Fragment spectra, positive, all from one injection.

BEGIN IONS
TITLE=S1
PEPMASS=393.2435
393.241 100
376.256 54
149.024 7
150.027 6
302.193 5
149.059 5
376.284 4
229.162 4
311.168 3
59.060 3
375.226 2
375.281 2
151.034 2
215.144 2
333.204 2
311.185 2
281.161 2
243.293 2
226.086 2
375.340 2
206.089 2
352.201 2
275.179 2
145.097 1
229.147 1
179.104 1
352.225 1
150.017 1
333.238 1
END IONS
No confident match or formula. Eluted at 139 s.

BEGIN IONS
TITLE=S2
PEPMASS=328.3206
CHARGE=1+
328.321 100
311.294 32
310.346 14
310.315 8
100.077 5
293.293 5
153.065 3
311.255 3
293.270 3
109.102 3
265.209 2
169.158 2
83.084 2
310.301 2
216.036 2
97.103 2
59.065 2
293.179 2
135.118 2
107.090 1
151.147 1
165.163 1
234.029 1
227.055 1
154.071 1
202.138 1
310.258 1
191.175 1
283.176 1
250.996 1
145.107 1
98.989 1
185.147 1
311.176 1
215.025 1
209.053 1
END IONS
The ion is C20H42NO2+. Eluted at 146 s.
Assigned peaks: 100.077 = C5H10NO+; 109.102 = C8H13+; 135.118 = C10H15+; 165.163 = C12H21+; 169.158 = C11H21O+; 311.294 = C20H39O2+; 328.321 = C20H42NO2+ (precursor)

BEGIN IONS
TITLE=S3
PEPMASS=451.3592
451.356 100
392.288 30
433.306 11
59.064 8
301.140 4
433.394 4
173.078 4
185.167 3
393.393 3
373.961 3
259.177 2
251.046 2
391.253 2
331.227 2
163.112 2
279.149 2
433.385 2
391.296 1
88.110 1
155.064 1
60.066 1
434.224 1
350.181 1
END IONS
No confident match or formula. Eluted at 142 s.

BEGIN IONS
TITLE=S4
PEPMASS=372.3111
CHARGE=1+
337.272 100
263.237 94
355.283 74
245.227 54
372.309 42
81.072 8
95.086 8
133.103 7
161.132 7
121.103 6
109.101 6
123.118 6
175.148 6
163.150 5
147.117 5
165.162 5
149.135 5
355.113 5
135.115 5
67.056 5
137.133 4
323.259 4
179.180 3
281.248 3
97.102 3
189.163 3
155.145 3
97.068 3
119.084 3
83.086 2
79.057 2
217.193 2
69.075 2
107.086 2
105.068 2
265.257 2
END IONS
Lipid MG 18:2 (C21H38O4, [M+NH4]+); chains and positions are not fixed. Eluted at 133 s.
Assigned peaks: 95.086 = C7H11+; 109.101 = C8H13+; 123.118 = C9H15+; 147.117 = C11H15+; 161.132 = C12H17+; 175.148 = C13H19+; 245.227 = C18H29+; 263.237 = C18H31O+; 337.272 = C21H37O3+; 355.283 = C21H39O4+; 372.309 = C21H42NO4+ (precursor)

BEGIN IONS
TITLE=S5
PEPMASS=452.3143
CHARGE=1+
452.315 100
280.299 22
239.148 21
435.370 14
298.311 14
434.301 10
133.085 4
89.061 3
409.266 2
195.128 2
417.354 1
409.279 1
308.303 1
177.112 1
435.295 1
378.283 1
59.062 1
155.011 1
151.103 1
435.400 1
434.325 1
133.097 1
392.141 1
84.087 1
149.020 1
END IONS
Lipid LPE O-17:1 (C22H46NO6P, [M+H]+); chains and positions are not fixed. Eluted at 149 s.
Assigned peaks: 280.299 = C19H38N+; 298.311 = C19H40NO+; 434.301 = C22H45NO5P+; 452.315 = C22H47NO6P+ (precursor)

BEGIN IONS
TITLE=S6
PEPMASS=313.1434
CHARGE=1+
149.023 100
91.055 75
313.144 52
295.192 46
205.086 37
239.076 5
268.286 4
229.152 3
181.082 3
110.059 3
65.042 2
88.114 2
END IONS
The ion is C19H21O4+. Likely class: Benzene and substituted derivatives. Possibly formed in the source. Eluted at 138 s.
Assigned peaks: 91.055 = C7H7+; 149.023 = C8H5O3+; 205.086 = C12H13O3+; 313.144 = C19H21O4+ (precursor)

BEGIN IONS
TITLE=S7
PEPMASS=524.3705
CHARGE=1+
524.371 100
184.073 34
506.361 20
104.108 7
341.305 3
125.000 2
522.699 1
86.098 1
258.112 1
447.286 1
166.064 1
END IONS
LPC 18:0, C26H54NO7P, [M+H]+; lysophosphatidylcholine by its class-specific fragments. Eluted at 145 s.
Assigned peaks: 104.108 = C5H14NO+; 125.000 = C2H6O4P+; 184.073 = C5H15NO4P+; 341.305 = C21H41O3+; 506.361 = C26H53NO6P+; 524.371 = C26H55NO7P+ (precursor)

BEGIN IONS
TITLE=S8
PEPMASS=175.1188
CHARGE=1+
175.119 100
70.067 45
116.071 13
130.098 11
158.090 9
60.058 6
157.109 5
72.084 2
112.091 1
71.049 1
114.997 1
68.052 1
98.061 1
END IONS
Neutral formula C6H14N4O2 ([M+H]+); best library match Arginine, SMILES N=C(N)NCCCC(N)C(=O)O. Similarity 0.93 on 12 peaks. Eluted at 138 s.
Assigned peaks: 71.049 = C4H7O+; 98.061 = C5H8NO+; 116.071 = C5H10NO2+ (*CCCC(N)C(=O)O); 130.098 = C5H12N3O+; 157.109 = C6H13N4O+; 175.119 = C6H15N4O2+ (precursor)

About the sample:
Source: Mus musculus
Treatment: high-fat diet plus streptozotocin
Time: 24 weeks of age
Material: dorsal root ganglia
Strain: C57BL/6
Data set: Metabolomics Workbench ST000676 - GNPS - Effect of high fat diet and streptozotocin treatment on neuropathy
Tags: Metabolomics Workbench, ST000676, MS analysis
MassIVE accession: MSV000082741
